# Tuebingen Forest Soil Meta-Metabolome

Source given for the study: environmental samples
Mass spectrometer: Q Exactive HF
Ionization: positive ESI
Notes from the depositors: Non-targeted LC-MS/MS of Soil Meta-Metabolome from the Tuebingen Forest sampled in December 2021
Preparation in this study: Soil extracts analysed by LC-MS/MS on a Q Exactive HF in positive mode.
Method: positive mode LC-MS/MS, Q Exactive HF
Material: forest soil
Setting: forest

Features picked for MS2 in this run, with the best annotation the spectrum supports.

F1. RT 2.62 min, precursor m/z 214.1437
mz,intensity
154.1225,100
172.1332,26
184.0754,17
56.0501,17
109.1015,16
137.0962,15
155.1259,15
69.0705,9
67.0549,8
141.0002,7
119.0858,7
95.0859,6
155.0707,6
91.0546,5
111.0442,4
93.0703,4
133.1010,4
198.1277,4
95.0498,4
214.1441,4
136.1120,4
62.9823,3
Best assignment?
Composition C11H20NO3+; not identified further.
Peaks:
214.1441 C11H20NO3+ (precursor)
172.1332 C9H18NO2+
155.0707 C8H11O3+
154.1225 C9H16NO+
137.0962 C9H13O+
133.1010 C10H13+
119.0858 C9H11+
111.0442 C6H7O2+
109.1015 C8H13+
95.0859 C7H11+
93.0703 C7H9+
91.0546 C7H7+
69.0705 C5H9+
67.0549 C5H7+
56.0501 C3H6N+

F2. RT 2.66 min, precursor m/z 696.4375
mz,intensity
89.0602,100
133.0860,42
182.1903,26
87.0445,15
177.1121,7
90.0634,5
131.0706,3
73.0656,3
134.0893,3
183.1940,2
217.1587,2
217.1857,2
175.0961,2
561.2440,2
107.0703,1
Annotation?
Composition C30H66NO16+; not identified further.
Peaks:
182.1903 C12H24N+
177.1121 C8H17O4+
133.0860 C6H13O3+
89.0602 C4H9O2+
87.0445 C4H7O2+

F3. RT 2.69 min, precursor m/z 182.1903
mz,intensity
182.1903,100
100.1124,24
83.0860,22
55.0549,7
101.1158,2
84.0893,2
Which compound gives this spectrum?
Composition C12H24N+; not identified further. Likely class: Organonitrogen compounds.
Peaks:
182.1903 C12H24N+ (precursor)
100.1124 C6H14N+
83.0860 C6H11+
55.0549 C4H7+

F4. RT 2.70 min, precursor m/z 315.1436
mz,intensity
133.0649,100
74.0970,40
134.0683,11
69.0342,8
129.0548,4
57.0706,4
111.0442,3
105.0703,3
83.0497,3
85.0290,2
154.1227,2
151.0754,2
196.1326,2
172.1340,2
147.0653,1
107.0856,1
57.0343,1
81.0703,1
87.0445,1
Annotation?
Likely formula C15H22O7 ([M+H]+, ion C15H23O7+).
Peaks:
133.0649 C9H9O+
69.0342 C4H5O+

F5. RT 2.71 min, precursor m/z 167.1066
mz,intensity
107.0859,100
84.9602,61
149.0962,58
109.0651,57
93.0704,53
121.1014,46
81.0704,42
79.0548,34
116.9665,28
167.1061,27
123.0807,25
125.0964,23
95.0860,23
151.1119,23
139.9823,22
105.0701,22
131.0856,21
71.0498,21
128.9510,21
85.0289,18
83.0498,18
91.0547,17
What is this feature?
Likely formula C10H14O2 ([M+H]+, ion C10H15O2+).
Possible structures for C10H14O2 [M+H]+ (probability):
4% suspensolide, CC1=CCOC(=O)CC=CCC1
4% 5-[(1E,3E)-hexa-1,3-dienyl]oxolan-2-one, CCC=CC=CC1CCC(=O)O1
4% 9-oxodeca-2,7-dienal, CC(=O)C=CCCCC=CC=O
88% none of these
Peaks:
167.1061 C10H15O2+ (precursor)
149.0962 C10H13O+
131.0856 C10H11+
125.0964 C8H13O+
123.0807 C8H11O+
121.1014 C9H13+
109.0651 C7H9O+
107.0859 C8H11+
105.0701 C8H9+
95.0860 C7H11+
93.0704 C7H9+
91.0547 C7H7+
85.0289 C4H5O2+
83.0498 C5H7O+
81.0704 C6H9+
79.0548 C6H7+
71.0498 C4H7O+

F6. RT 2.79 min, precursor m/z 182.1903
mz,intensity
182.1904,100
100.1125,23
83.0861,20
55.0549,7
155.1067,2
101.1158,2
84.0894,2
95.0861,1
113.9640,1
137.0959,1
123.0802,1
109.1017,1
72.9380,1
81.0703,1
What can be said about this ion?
Composition C12H24N+; not identified further.
Peaks:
182.1904 C12H24N+ (precursor)
100.1125 C6H14N+
95.0861 C7H11+
83.0861 C6H11+
55.0549 C4H7+

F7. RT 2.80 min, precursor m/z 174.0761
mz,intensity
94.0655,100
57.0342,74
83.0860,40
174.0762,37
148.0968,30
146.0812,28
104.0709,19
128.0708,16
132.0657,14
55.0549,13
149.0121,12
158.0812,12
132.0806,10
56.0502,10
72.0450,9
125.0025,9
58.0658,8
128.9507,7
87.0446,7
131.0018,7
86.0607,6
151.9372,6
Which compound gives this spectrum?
Composition C7H12NO4+; not identified further.
Peaks:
174.0762 C7H12NO4+ (precursor)
146.0812 C6H12NO3+
132.0657 C5H10NO3+
128.0708 C6H10NO2+
104.0709 C4H10NO2+
94.0655 C6H8N+
87.0446 C4H7O2+
86.0607 C4H8NO+
83.0860 C6H11+
72.0450 C3H6NO+
58.0658 C3H8N+
57.0342 C3H5O+
56.0502 C3H6N+
55.0549 C4H7+

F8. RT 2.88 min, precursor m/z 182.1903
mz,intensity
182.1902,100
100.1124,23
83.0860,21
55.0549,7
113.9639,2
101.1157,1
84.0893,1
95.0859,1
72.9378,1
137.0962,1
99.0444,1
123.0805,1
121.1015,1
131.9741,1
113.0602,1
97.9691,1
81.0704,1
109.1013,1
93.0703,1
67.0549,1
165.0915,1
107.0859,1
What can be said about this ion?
Composition C12H24N+; not identified further.
Peaks:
182.1902 C12H24N+ (precursor)
100.1124 C6H14N+
95.0859 C7H11+
83.0860 C6H11+
55.0549 C4H7+

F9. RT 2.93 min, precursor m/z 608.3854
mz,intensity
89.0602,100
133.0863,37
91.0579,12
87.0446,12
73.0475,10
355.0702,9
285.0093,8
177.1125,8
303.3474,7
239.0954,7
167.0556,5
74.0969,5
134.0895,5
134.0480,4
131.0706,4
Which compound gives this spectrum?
HO-PEG13-OH, OCCOCCOCCOCCOCCOCCOCCOCCOCCOCCOCCOCCOCCO; C26H54O14, [M+NH4]+. No standard was run.
Possible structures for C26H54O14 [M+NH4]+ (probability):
94% HO-PEG13-OH, OCCOCCOCCOCCOCCOCCOCCOCCOCCOCCOCCOCCOCCO
6% none of these
Peaks:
177.1125 C8H17O4+
167.0556 C5H11O6+
133.0863 C6H13O3+
131.0706 C6H11O3+
89.0602 C4H9O2+
87.0446 C4H7O2+

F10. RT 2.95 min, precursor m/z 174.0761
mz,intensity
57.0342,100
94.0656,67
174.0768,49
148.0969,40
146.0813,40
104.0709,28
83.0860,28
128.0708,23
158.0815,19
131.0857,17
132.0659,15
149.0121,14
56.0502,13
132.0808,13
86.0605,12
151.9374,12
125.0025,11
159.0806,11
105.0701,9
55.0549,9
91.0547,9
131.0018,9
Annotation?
Composition C7H12NO4+; not identified further.
Peaks:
174.0768 C7H12NO4+ (precursor)
146.0813 C6H12NO3+
132.0659 C5H10NO3+
128.0708 C6H10NO2+
104.0709 C4H10NO2+
94.0656 C6H8N+
86.0605 C4H8NO+
83.0860 C6H11+
57.0342 C3H5O+
56.0502 C3H6N+
55.0549 C4H7+

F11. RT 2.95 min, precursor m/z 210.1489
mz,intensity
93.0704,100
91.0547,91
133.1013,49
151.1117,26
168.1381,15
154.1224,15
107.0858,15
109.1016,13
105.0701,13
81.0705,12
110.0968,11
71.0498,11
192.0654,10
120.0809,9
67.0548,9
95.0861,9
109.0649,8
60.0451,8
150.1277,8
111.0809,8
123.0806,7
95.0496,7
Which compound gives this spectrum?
Composition C12H20NO2+; not identified further.
Peaks:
168.1381 C10H18NO+
154.1224 C9H16NO+
151.1117 C10H15O+
150.1277 C10H16N+
133.1013 C10H13+
123.0806 C8H11O+
120.0809 C8H10N+
111.0809 C7H11O+
110.0968 C7H12N+
109.1016 C8H13+
109.0649 C7H9O+
107.0858 C8H11+
105.0701 C8H9+
95.0861 C7H11+
95.0496 C6H7O+
93.0704 C7H9+
91.0547 C7H7+
81.0705 C6H9+
71.0498 C4H7O+
67.0548 C5H7+
60.0451 C2H6NO+

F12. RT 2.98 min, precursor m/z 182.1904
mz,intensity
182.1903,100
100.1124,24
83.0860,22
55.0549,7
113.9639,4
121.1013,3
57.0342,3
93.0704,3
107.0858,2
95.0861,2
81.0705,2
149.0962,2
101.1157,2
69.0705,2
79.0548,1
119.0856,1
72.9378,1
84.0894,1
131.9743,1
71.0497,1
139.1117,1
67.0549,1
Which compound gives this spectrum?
Composition C12H24N+; not identified further.
Peaks:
182.1903 C12H24N+ (precursor)
100.1124 C6H14N+
95.0861 C7H11+
93.0704 C7H9+
83.0860 C6H11+
81.0705 C6H9+
79.0548 C6H7+
69.0705 C5H9+
67.0549 C5H7+
55.0549 C4H7+
